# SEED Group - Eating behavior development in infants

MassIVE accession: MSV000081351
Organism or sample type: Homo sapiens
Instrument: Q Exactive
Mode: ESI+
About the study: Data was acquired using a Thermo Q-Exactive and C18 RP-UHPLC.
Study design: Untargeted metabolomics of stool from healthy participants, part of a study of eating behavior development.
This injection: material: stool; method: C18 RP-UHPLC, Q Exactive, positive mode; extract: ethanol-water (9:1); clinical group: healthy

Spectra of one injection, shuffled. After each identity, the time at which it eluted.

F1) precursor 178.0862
[56.9652,6]
[84.9598,54]
[89.0597,3]
[102.9703,12]
[106.0652,2]
[115.0544,3]
[118.0651,8] C8H8N+ (loss of C2H4O2)
[120.9808,6]
[132.0444,18] C8H6NO+ (loss of C2H6O)
[132.0808,41] C9H10N+ (loss of CH2O2)
[133.0843,2]
[142.0652,6] C10H8N+ (loss of 2 H2O)
[149.0122,6]
[152.9524,3]
[160.0758,100] C10H10NO+ (loss of H2O)
[161.0792,5]
[161.9581,11]
[166.9502,6]
[170.9633,6]
[172.9527,3]
[175.9555,20]
[178.0863,14] precursor
-> Likely formula C10H11NO2 ([M+H]+, ion C10H12NO2+). Estimated probability 0.96. Retention time: 1.6 min.

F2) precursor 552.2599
[73.0287,5] C3H5O2+
[73.0649,2]
[80.0545,2]
[81.0701,2]
[87.0442,5] C4H7O2+
[89.0598,17] C4H9O2+
[95.0855,1]
[98.0213,4]
[102.0676,2]
[103.0391,2]
[107.0855,1]
[109.1011,1]
[133.0860,8]
[177.1124,3]
[199.1316,2]
[379.2598,1]
[436.2812,2]
[447.3461,1]
[454.2930,100] C26H41NNaO4+ (loss of H2O4S)
[455.2965,12]
[472.3043,3]
-> Likely formula C26H43NO8S ([M+Na]+, ion C26H43NNaO8S+). Class: Steroids and steroid derivatives. Estimated probability 0.92. Retention time: 4.3 min.

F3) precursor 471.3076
[67.0547,3] C5H7+
[69.0703,2] C5H9+
[73.0287,4] C3H5O2+
[81.0699,5] C6H9+
[87.0441,4] C4H7O2+
[89.0596,14]
[93.0699,3] C7H9+
[95.0855,6] C7H11+
[105.0699,1] C8H9+
[107.0855,4] C8H11+
[109.1013,4] C8H13+
[113.0598,5] C6H9O2+
[119.0854,2] C9H11+
[121.1012,3]
[128.0831,3]
[133.0858,8]
[133.1005,2]
[161.1323,3] C12H17+
[171.1380,1] C10H19O2+
[197.1543,4] C12H21O2+
[429.2627,2] C24H38NaO5+ (loss of C3H6)
[471.3086,100] precursor
-> The ion is C27H44NaO5+. This ion alone may not settle the call. Estimated probability 0.91. Retention time: 4.6 min.

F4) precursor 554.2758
[87.0440,1]
[89.0596,2]
[148.0038,100]
[335.2365,1]
[357.2180,2]
[375.2295,3]
[393.2405,4]
[411.2505,14]
[412.2540,1]
[429.2609,10] C24H38NaO5+
[430.2657,1]
[482.2322,7]
[500.2430,4]
[518.2540,8]
[536.2648,6] C26H43NNaO7S+ (loss of H2O)
-> Likely formula C26H45NO8S ([M+Na]+, ion C26H45NNaO8S+). Class: Steroids and steroid derivatives. Estimated probability 0.96. Retention time: 3.2 min.
Structure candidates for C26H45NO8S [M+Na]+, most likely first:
CC(CCC(=O)NCCS(=O)(=O)O)C1CCC2C3C(O)C(O)C4CC(O)CCC4(C)C3CC(O)C12C (in silico) 8%
CC(CCC(=O)NCCS(=O)(=O)O)C1CCC2C3C(O)CC4C(O)C(O)CCC4(C)C3CC(O)C12C 4%
other 88%

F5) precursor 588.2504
[72.0810,19] C4H10N+
[75.0442,37] C3H7O2+
[84.0444,6] C4H6NO+
[85.0285,12] C4H5O2+
[91.0391,6] C3H7O3+
[97.0283,7] C5H5O2+
[101.0708,8]
[118.0861,18] C5H12NO2+
[126.0551,11] C6H8NO2+
[127.0390,8] C6H7O3+
[130.0862,10] C6H12NO2+
[138.0549,47] C7H8NO2+
[160.0967,6] C7H14NO3+
[168.0655,11] C8H10NO3+
[186.0758,7] C8H12NO4+
[196.0967,8] C10H14NO3+
[204.0866,11] C8H14NO5+
[216.1229,20] C10H18NO4+
[234.1334,9] C10H20NO5+
[244.1176,31] C11H18NO5+
[262.1282,100] C11H20NO6+
[424.1817,17] C17H30NO11+
-> Likely formula C23H41NO16 ([M+H]+, ion C23H42NO16+). Estimated probability 0.92. Retention time: 0.4 min.

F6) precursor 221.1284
[56.0499,1]
[67.0545,2]
[84.0808,72] C5H10N+
[85.0648,3]
[85.0841,2]
[90.9767,1]
[92.0494,2]
[102.0913,4] C5H12NO+
[109.1011,2]
[111.0803,1]
[120.0443,100] C7H6NO+
[121.0477,3]
[203.1176,13] C12H15N2O+ (loss of H2O)
[221.1284,4] precursor
-> Likely formula C12H16N2O2 ([M+H]+, ion C12H17N2O2+). Estimated probability 0.91. Retention time: 2.4 min.
Structure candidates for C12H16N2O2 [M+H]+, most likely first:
Nc1ccccc1C(=O)OCC1CCCN1 (in silico) 19%
other 81%

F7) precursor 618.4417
[55.0547,11] C4H7+
[57.0339,8] C3H5O+
[57.0703,14] C4H9+
[59.0496,66] C3H7O+
[60.0529,8]
[73.0650,7] C4H9O+
[83.0856,7] C6H11+
[87.0441,10] C4H7O2+
[89.0597,100] C4H9O2+
[101.0597,15] C5H9O2+
[101.0961,23] C6H13O+
[117.0910,29] C6H13O2+
[118.0943,6]
[133.0859,29]
[145.0860,8] C7H13O3+
[145.1223,33] C8H17O2+
[175.1331,7] C9H19O3+
[177.1122,10] C8H17O4+
[189.1484,12] C10H21O3+
[251.1848,5] C12H27O5+
[295.2101,4] C14H31O6+
[447.3468,5]
-> Likely formula C29H60O12 ([M+NH4]+, ion C29H64NO12+). Estimated probability 0.99. Retention time: 5.1 min.

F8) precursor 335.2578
[81.0700,22] C6H9+
[85.0649,28] C5H9O+
[95.0856,25] C7H11+
[107.0855,16] C8H11+
[109.1012,18] C8H13+
[111.0805,22] C7H11O+
[119.0855,17] C9H11+
[121.1012,20]
[135.1168,16] C10H15+
[145.1013,18] C11H13+
[147.1168,27] C11H15+
[149.1326,13] C11H17+
[159.1169,22] C12H15+
[161.1326,24] C12H17+
[171.1167,13] C13H15+
[175.1480,13] C13H19+
[189.1273,15] C13H17O+
[253.1949,39]
[255.2107,22] C19H27+ (loss of C2H8O3)
[257.2263,16]
[281.2259,100] C21H29+ (loss of 3 H2O)
[299.2363,75] C21H31O+ (loss of 2 H2O)
-> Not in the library, but it fragments like pregnenolone (CC(=O)C1CCC2C3CC=C4CC(O)CCC4(C)C3CCC12C) offset by +18.0106 = +H2O. 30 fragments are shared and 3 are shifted. That gives C21H35O3+. The formula is firmer than the structure. Retention time: 4.3 min.

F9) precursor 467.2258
[67.0546,11] C5H7+
[76.0393,8]
[81.0700,13] C6H9+
[89.0599,13] C4H9O2+
[93.0698,12] C7H9+
[95.0856,14] C7H11+
[105.0695,6] C8H9+
[107.0853,6] C8H11+
[109.1011,12] C8H13+
[119.0854,7] C9H11+
[121.1008,8]
[133.0861,9]
[133.1009,8]
[135.1171,9] C10H15+
[147.1164,8] C11H15+
[149.1322,7] C11H17+
[287.1627,10] C16H24NaO3+
[347.1835,24] C18H28NaO5+
[403.1459,7]
[407.2034,30] C20H32NaO7+ (loss of C2H4O2)
[415.3175,7]
[467.2242,100] precursor
-> Likely formula C22H36O9 ([M+Na]+, ion C22H36NaO9+). Estimated probability 0.90. Retention time: 4.7 min.

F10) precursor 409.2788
[57.0340,2]
[57.0703,12] C4H9+
[59.0496,7] C3H7O+
[69.0702,3]
[71.0858,8] C5H11+
[81.0700,2]
[85.0285,12] C4H5O2+
[85.1013,5] C6H13+
[89.0597,5] C4H9O2+
[95.0856,2]
[105.0698,2]
[107.0492,2]
[109.1010,2]
[117.0910,2]
[133.0861,2]
[147.1167,2]
[171.1380,100] C10H19O2+
[172.1414,5]
[289.1772,2]
[349.1989,8]
[387.1415,4]
[405.1524,15]
-> Likely formula C20H40O8 ([M+H]+, ion C20H41O8+). Class: Fatty Acyls. Estimated probability 0.93. Retention time: 5.2 min.
Structure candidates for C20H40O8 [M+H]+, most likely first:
CCCCC(CC)C(=O)OCCOCCOCCOCCOCCOCCO 22%
CCCCCCCC(=O)OCCOCCOCCOCCOCCOCCO 9%
other 69%

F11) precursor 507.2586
[71.0495,8] C4H7O+
[73.0287,28] C3H5O2+
[80.0545,7]
[81.0698,8] C6H9+
[85.0650,7] C5H9O+
[87.0442,23] C4H7O2+
[89.0597,78] C4H9O2+
[97.0648,42] C6H9O+
[102.0675,8]
[109.0648,33] C7H9O+
[115.0754,15] C6H11O2+
[133.0860,39]
[141.0181,12] C6H5O4+
[177.1123,12] C8H17O4+
[271.2054,11] C19H27O+
[295.2050,23] C21H27O+
[313.2153,54] C21H29O2+
[331.2266,100] C21H31O3+
[332.2295,10]
[447.3488,8]
[483.9310,6]
[484.2647,7]
-> Likely formula C27H38O9 ([M+H]+, ion C27H39O9+). Class: Steroids and steroid derivatives. Estimated probability 0.90. Retention time: 3.9 min.
Structure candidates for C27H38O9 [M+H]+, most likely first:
11-Hydroxyprogesterone 11-glucuronide, CC(=O)C1CCC2C3CCC4=CC(=O)CCC4(C)C3C(OC3OC(C(=O)O)C(O)C(O)C3O)CC12C 26%
other 74%

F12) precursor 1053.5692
[67.0545,17] C5H7+
[79.0544,41] C6H7+
[81.0336,80] C5H5O+
[81.0700,28] C6H9+
[83.0493,34] C5H7O+
[91.0542,25] C7H7+
[93.0699,22] C7H9+
[95.0491,34] C6H7O+
[95.0854,19] C7H11+
[105.0699,29] C8H9+
[107.0491,18] C7H7O+
[117.0700,15] C9H9+
[119.0855,15] C9H11+
[123.0802,16] C8H11O+
[131.0856,31] C10H11+
[148.0039,100]
[395.2566,26]
[413.2664,32]
[484.2479,19]
[502.2604,16]
[520.2696,18]
[538.2808,42]
-> The ion is C52H90N2NaO14S2+. Class: Steroids and steroid derivatives. Estimated probability 0.98. Retention time: 4.0 min.

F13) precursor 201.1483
[57.0339,9] C3H5O+
[67.0545,14] C5H7+
[71.0494,30] C4H7O+
[73.0286,10] C3H5O2+
[79.0545,9] C6H7+
[81.0700,39] C6H9+
[93.0699,24] C7H9+
[95.0855,28] C7H11+
[105.0698,9] C8H9+ (loss of C3H12O3)
[107.0855,19] C8H11+ (loss of C3H10O3)
[109.1012,10] C8H13+ (loss of C3H8O3)
[111.0803,13] C7H11O+ (loss of C4H10O2)
[121.1011,27]
[123.0804,14] C8H11O+ (loss of C3H10O2)
[123.1169,15] C9H15+ (loss of C2H6O3)
[125.0960,23] C8H13O+ (loss of C3H8O2)
[147.1168,15] C11H15+ (loss of 3 H2O)
[153.1274,16] C10H17O+ (loss of CH4O2)
[154.1220,9]
[165.1275,26] C11H17O+ (loss of 2 H2O)
[183.1379,100] C11H19O2+ (loss of H2O)
[184.1314,14]
-> Likely formula C11H20O3 ([M+H]+, ion C11H21O3+). Estimated probability 0.94. Retention time: 3.1 min.

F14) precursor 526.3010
[81.0701,7] C6H9+
[85.0649,7] C5H9O+
[87.0441,5] C4H7O2+
[89.0597,16] C4H9O2+
[133.0859,7]
[133.1011,5]
[141.0183,7] C6H5O4+
[145.1010,6] C11H13+
[147.1168,6] C11H15+
[159.1169,12] C12H15+
[197.1328,5] C15H17+
[209.1324,6] C16H17+
[215.1433,7] C15H19O+
[223.1483,6] C17H19+
[253.1947,7] C19H25+
[255.2102,7] C19H27+
[279.2102,27] C21H27+
[297.2207,100] C21H29O+
[298.2244,8]
[315.2318,41] C21H31O2+
[333.2422,16] C21H33O3+
[505.9434,4]
-> Likely formula C27H40O9 ([M+NH4]+, ion C27H44NO9+). Class: Steroids and steroid derivatives. Estimated probability 0.98. Retention time: 4.2 min.

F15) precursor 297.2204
[81.0700,18] C6H9+
[95.0855,21] C7H11+
[131.0854,21] C10H11+
[135.1168,17] C10H15+
[143.0855,17] C11H11+
[145.1012,31] C11H13+
[147.1168,53] C11H15+
[157.1012,29] C12H13+
[159.1169,39] C12H15+
[169.1011,17] C13H13+
[171.1168,20] C13H15+
[183.1168,18] C14H15+
[185.1324,18] C14H17+
[187.1117,19] C13H15O+
[197.1324,20] C15H17+
[213.1637,30] C16H21+ (loss of C5H8O)
[223.1483,24] C17H19+ (loss of C4H10O)
[232.9282,30]
[239.1793,45] C18H23+ (loss of C3H6O)
[253.1949,26] C19H25+ (loss of C2H4O)
[279.2100,47] C21H27+ (loss of H2O)
[297.2213,100] precursor
-> The ion is C21H29O+. Class: Steroids and steroid derivatives. Estimated probability 1.00. Retention time: 4.7 min.

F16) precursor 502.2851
[68.0498,65] C4H6N+
[70.0654,8] C4H8N+
[86.0601,55] C4H8NO+
[86.0964,3] C5H12N+
[87.0441,32] C4H7O2+
[89.0597,57] C4H9O2+
[101.0597,2]
[102.0546,3] C4H8NO2+
[112.0758,3] C6H10NO+
[114.0549,50] C5H8NO2+
[131.0701,5] C6H11O3+
[132.0655,65] C5H10NO3+
[133.0859,18]
[140.0704,7] C7H10NO2+
[158.0811,3] C7H12NO3+
[225.1096,2]
[301.0713,2]
[447.3445,3]
[456.2798,5] C20H42NO10+ (loss of CH2O2)
[483.1960,5]
[484.2747,10] C21H42NO11+ (loss of H2O)
[502.2852,100] precursor
-> Likely formula C21H43NO12 ([M+H]+, ion C21H44NO12+). Estimated probability 0.70. Retention time: 2.3 min.

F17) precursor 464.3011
[81.0700,11] C6H9+
[93.0699,10] C7H9+
[97.0648,18] C6H9O+
[107.0856,11] C8H11+
[133.1012,100]
[134.1045,17]
[145.1013,14] C11H13+
[147.1169,12] C11H15+
[173.0962,31] C12H13O+
[173.1325,12] C13H17+
[199.1483,9] C15H19+
[227.1433,10] C16H19O+
[243.1380,23] C16H19O2+
[269.1899,24] C19H25O+
[270.1934,10]
[307.2414,25] C23H31+
[317.2266,10] C24H29+
[335.2367,31] C24H31O+
[353.2479,43] C24H33O2+
[371.2584,10] C24H35O3+ (loss of C2H7NO3)
[428.2801,13] C26H38NO4+ (loss of 2 H2O)
[446.2903,19] C26H40NO5+ (loss of H2O)
-> Likely formula C26H41NO6 ([M+H]+, ion C26H42NO6+). Class: Steroids and steroid derivatives. Estimated probability 0.92. Retention time: 4.2 min.
Structure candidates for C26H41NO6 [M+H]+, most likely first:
CC(CCC(=O)NCC(=O)O)C1CCC2C3C(O)CC4CC(O)CCC4(C)C3CC(=O)C12C (in silico) 10%
other 90%

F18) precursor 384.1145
[85.0284,2] C4H5O2+
[86.0964,4]
[103.0391,2]
[132.1019,4]
[133.0859,1]
[136.0617,9] C5H6N5+ protonated adenine
[138.0545,1]
[139.0513,2]
[143.1179,4]
[145.1337,2]
[162.0774,10] C7H8N5+
[188.0565,4] C8H6N5O+
[189.1234,3]
[192.0513,6] C7H6N5O2+
[206.0673,6] C8H8N5O2+
[220.1181,1]
[234.0620,11] C9H8N5O3+
[252.0725,100] C9H10N5O4+ from *n1cnc2c(NC(CC(=O)O)C(=O)O)ncnc21
[253.0756,5]
[253.1270,2]
[268.1035,2]
[384.1150,13] precursor
-> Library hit: S-N6-succinyladenosine; C14H17N5O8; [M+H]+; O=C(O)CC(Nc1ncnc2c1ncn2C1OC(CO)C(O)C1O)C(=O)O. Class: Nucleosides, nucleotides, and analogues > Purine nucleosides. Retention time: 0.6 min.

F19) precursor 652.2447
[57.0338,12] C3H5O+
[75.0442,84] C3H7O2+
[85.0285,43] C4H5O2+
[91.0390,13] C3H7O3+
[97.0285,15] C5H5O2+
[123.0443,15] C7H7O2+
[127.0388,15] C6H7O3+
[136.0757,45] C8H10NO+
[138.0547,24] C7H8NO2+
[145.0496,15] C6H9O4+
[147.0440,14] C9H7O2+
[148.0753,15] C9H10NO+
[165.0546,90] C9H9O3+
[178.0863,26] C10H12NO2+
[182.0812,92] C9H12NO3+
[224.0918,63] C11H14NO4+
[260.0907,15] C14H14NO4+
[280.1167,23] C14H18NO5+
[308.1120,69] C15H18NO6+
[326.1230,100] C15H20NO7+
[344.1348,18] C15H22NO8+
[488.1743,16] C21H30NO12+
-> The ion is C27H42NO17+. Estimated probability 0.99. Retention time: 0.5 min.

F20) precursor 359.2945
[67.0545,19] C5H7+
[81.0700,41] C6H9+
[85.0649,29] C5H9O+
[93.0698,22] C7H9+
[95.0855,47] C7H11+
[105.0699,20] C8H9+
[107.0854,27] C8H11+
[109.1012,23] C8H13+
[119.0856,21] C9H11+
[121.1011,26]
[133.1013,24]
[135.1167,19] C10H15+
[140.0018,20]
[145.1009,28] C11H13+
[147.1168,23] C11H15+
[158.0126,76]
[159.1169,40] C12H15+
[161.1324,24] C12H17+
[176.0231,29]
[200.0229,69]
[213.1635,31] C16H21+
[341.2839,100] C24H37O+ (loss of H2O)
-> The ion is C24H39O2+. Class: Steroids and steroid derivatives. Estimated probability 0.97. Retention time: 5.1 min.
Structure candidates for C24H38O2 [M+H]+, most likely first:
CC(CCC=O)C1CCC2C3CC=C4CC(O)CCC4(C)C3CCC12C 19%
CC(=O)CCCC1CCC2C3CC=C4CC(O)CCC4(C)C3CCC12C 11%
other 70%

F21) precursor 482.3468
[81.0701,23] C6H9+
[89.0597,17]
[93.0700,16] C7H9+
[95.0855,27] C7H11+
[105.0699,13] C8H9+
[107.0854,20] C8H11+
[109.1010,21] C8H13+
[119.0854,12] C9H11+
[121.1011,13]
[123.0553,14]
[133.1012,13]
[145.1010,20] C11H13+
[147.1167,13] C11H15+
[159.1168,19] C12H15+
[161.1325,13] C12H17+
[213.1639,15] C16H21+
[253.1949,18] C19H25+
[381.3159,13]
[393.2792,50] C27H37O2+ (loss of H11NO4)
[411.2893,100] C27H39O3+ (loss of H9NO3)
[429.2995,35] C27H41O4+ (loss of 2 H2O + NH3)
[463.2895,15]
-> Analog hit: trihydroxycholestanoic acid | CC(CCCC(C)C1CCC2C3C(O)CC4CC(O)CCC4(C)C3CC(O)C12C)C(=O)O | [M+NH4]+ | delta +13.9793 | +O -H2. 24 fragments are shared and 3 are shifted. That gives C27H44O6 ([M+NH4]+). The scaffold is a hypothesis. Retention time: 5.0 min.

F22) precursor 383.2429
[87.0441,65] C4H7O2+
[88.0757,22]
[89.0597,100]
[105.0698,12] C8H9+
[133.0859,44]
[135.1169,18] C10H15+
[144.0701,24]
[145.1014,14] C11H13+
[147.1168,33] C11H15+
[166.0836,21]
[188.0965,15]
[251.1792,27] C19H23+
[263.1274,15]
[269.1894,50] C19H25O+
[311.1997,27] C21H27O2+ (loss of H8O4)
[329.2108,57] C21H29O3+ (loss of 3 H2O)
[347.2219,67] C21H31O4+ (loss of 2 H2O)
[351.1941,41]
[351.6955,25]
[352.1789,18]
[365.2324,22] C21H33O5+ (loss of H2O)
[383.2426,13] precursor
-> Likely formula C21H34O6 ([M+H]+, ion C21H35O6+). Estimated probability 0.94. Retention time: 3.2 min.
